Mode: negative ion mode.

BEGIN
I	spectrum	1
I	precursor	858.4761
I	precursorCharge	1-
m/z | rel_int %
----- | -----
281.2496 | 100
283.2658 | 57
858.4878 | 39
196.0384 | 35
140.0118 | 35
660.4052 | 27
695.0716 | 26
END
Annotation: Not annotated. It comes off at 235 s. Collision energy 30.

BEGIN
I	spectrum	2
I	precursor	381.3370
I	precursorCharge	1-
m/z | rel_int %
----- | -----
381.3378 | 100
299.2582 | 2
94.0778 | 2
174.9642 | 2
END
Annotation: The ion is C24H45O3-. Class: Fatty Acyls. It comes off at 230 s. Collision energy 30.
Peak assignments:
  299.2582 C18H35O3-
  381.3378 precursor

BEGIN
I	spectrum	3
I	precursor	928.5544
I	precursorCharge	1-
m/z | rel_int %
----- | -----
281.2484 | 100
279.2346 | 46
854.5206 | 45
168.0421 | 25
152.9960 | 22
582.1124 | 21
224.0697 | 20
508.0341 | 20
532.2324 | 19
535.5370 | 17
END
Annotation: Unassigned. It comes off at 233 s. Collision energy 30.

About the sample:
Sample origin: Caenorhabditis elegans
MS platform: Thermo Orbitrap ID-X Tribrid
Study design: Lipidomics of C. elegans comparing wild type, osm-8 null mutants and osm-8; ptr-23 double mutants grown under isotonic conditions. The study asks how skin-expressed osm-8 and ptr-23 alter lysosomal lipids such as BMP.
Genotype: wild type
Material: whole worms (day 1 adults)
Medium: NGM plates with OP50, 51 mM NaCl
Method: negative mode lipidomics, C18
Time: day 1 adult
Project: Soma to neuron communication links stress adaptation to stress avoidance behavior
